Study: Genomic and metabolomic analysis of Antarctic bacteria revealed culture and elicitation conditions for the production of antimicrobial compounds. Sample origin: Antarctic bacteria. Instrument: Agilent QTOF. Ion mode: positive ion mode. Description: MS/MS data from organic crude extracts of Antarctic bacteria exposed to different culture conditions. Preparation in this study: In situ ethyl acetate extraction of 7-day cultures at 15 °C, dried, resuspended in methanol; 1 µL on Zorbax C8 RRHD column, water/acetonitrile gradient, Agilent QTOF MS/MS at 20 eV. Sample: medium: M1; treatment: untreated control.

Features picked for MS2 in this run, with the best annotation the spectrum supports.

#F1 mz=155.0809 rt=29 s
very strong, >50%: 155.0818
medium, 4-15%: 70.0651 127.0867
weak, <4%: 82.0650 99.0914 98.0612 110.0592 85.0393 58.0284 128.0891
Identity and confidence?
[M+H]+ of C7H10N2O2: Cyclo-prolylglycine, O=C1NCC(=O)N2CCCC12, or an isomer much like it.
Peaks:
- 58.0284: C2H4NO+ (C5H7NO lost)
- 70.0651: C4H8N+ (C3H3NO2 lost)
- 82.0650: C5H8N+ (C2H3NO2 lost)
- 85.0393: C3H5N2O+ (C4H6O lost)
- 98.0612: C5H8NO+ (C2H3NO lost)
- 99.0914: C5H11N2+ (C2O2 lost)
- 110.0592: C6H8NO+ (CH3NO lost)
- 127.0867: C6H11N2O+ (CO lost)
- 155.0818: C7H11N2O2+ (precursor)
Candidates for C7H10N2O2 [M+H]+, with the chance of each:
- Cyclo-prolylglycine, O=C1NCC(=O)N2CCCC12, p=92%
- other, p=8%

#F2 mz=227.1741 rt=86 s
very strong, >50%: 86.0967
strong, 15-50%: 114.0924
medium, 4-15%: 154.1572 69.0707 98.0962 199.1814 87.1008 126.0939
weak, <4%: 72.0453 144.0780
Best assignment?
Composition C12H23N2O2+; not identified further. Class: Carboxylic acids and derivatives.
Peaks:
- 69.0707: C5H9+
- 86.0967: C5H12N+
- 98.0962: C6H12N+
- 114.0924: C6H12NO+
- 154.1572: C10H20N+ (C2H3NO2 lost)
- 199.1814: C11H23N2O+ (CO lost)

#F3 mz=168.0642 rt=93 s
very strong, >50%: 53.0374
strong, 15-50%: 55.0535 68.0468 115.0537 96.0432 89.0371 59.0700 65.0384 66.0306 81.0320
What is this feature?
Likely formula C8H9NO3 ([M+H]+, ion C8H10NO3+).
Peaks:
- 53.0374: C4H5+
- 55.0535: C4H7+
- 65.0384: C5H5+
- 81.0320: C5H5O+ (C3H5NO2 lost)
- 89.0371: C7H5+ (CH5NO3 lost)
- 96.0432: C5H6NO+ (C3H4O2 lost)

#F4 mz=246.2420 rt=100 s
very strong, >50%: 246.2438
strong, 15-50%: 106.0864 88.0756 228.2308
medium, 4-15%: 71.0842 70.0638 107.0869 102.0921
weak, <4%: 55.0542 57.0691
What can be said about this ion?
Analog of Lauryl diethanolamide (CCCCCCCCCCCC(=O)N(CCO)CCO); mass difference -42.0106, -C2H2O. Formula C14H31NO2, [M+H]+. The link is tentative.
Peaks:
- 57.0691: C4H9+
- 70.0638: C4H8N+
- 71.0842: C5H11+
- 88.0756: C4H10NO+
- 106.0864: C4H12NO2+
- 228.2308: C14H30NO+ (H2O lost)
- 246.2438: C14H32NO2+ (precursor)

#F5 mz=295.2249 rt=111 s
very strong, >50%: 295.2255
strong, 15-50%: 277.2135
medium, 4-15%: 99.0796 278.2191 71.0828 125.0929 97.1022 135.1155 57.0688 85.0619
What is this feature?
Composition C18H31O3+; not identified further.
Peaks:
- 57.0688: C4H9+
- 97.1022: C7H13+
- 99.0796: C6H11O+
- 135.1155: C10H15+
- 277.2135: C18H29O2+ (H2O lost)
- 295.2255: C18H31O3+ (precursor)

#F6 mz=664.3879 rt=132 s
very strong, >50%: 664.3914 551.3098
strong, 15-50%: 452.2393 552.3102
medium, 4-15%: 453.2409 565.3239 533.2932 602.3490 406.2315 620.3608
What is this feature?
Likely formula C31H55N5O9 ([M+Na]+, ion C31H55N5NaO9+). Another ion of the same compound would help confirm this.

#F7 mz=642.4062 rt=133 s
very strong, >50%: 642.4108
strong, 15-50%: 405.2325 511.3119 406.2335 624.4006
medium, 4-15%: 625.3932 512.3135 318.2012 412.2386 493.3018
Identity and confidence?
Likely formula C31H55N5O9 ([M+H]+, ion C31H56N5O9+).
Peaks:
- 318.2012: C14H28N3O5+
- 405.2325: C17H33N4O7+
- 406.2335: C21H32N3O5+
- 624.4006: C31H54N5O8+ (H2O lost)
- 642.4108: C31H56N5O9+ (precursor)
Candidates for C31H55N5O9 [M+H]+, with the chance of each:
- Stephensiolide D, CCCCCCCCCC(=O)NC1C(=O)NC(CO)C(=O)NC(CO)C(=O)NC(C(C)C)C(=O)NC(C(C)CC)C(=O)OC1C, p=49%
- other, p=51%

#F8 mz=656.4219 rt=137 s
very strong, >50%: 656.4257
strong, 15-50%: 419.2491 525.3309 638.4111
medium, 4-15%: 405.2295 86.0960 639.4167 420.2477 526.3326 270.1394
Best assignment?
Likely formula C32H57N5O9 ([M+H]+, ion C32H58N5O9+).
Peaks:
- 86.0960: C5H12N+
- 270.1394: C7H20N5O6+
- 638.4111: C32H56N5O8+ (H2O lost)
- 656.4257: C32H58N5O9+ (precursor)

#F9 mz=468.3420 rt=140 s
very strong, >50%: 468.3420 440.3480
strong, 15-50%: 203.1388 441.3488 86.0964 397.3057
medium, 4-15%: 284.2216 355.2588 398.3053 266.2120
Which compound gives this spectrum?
Likely formula C25H45N3O5 ([M+H]+, ion C25H46N3O5+). Class: Peptidomimetics.
Peaks:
- 86.0964: C5H12N+
- 203.1388: C9H19N2O3+
- 266.2120: C16H28NO2+
- 284.2216: C16H30NO3+
- 397.3057: C22H41N2O4+ (C3H5NO lost)
- 440.3480: C24H46N3O4+ (CO lost)
- 468.3420: C25H46N3O5+ (precursor)
Candidates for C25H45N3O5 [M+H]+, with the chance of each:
- CCCCCCCC1CC(=O)NC(CC(C)C)C(=O)NC(CC(C)C)C(=O)NC(C)C(=O)O1 (in silico), p=8%
- CCCCCCCC1CC(=O)NC(CC(C)C)C(=O)NC(C)C(=O)NC(CC(C)C)C(=O)O1 (in silico), p=4%
- other, p=88%

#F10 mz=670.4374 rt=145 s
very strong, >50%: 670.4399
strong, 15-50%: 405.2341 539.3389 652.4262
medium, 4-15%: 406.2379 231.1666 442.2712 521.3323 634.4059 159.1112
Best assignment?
Likely formula C33H59N5O9 ([M+H]+, ion C33H60N5O9+). Class: Peptidomimetics.
Peaks:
- 442.2712: C18H40N3O9+
- 539.3389: C27H47N4O7+
- 652.4262: C33H58N5O8+ (H2O lost)
- 670.4399: C33H60N5O9+ (precursor)
Candidates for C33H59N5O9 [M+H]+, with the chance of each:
- Stephensiolide I, CCCCCCCCCCCC(=O)NC1C(=O)NC(CO)C(=O)NC(CO)C(=O)NC(C(C)C)C(=O)NC(C(C)CC)C(=O)OC1C, p=30%
- other, p=70%

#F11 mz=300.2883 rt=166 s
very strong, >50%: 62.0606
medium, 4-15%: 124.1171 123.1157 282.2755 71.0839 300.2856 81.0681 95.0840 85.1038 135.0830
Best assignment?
N-acylethanolamine; NAE 16:0; C18H37NO2; [M+H]+. The spectrum gives chain length, not branching or attachment site.
Peaks:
- 62.0606: C2H8NO+
- 71.0839: C5H11+
- 81.0681: C6H9+
- 95.0840: C7H11+
- 123.1157: C9H15+
- 282.2755: C18H36NO+ (H2O lost)
- 300.2856: C18H38NO2+ (precursor)
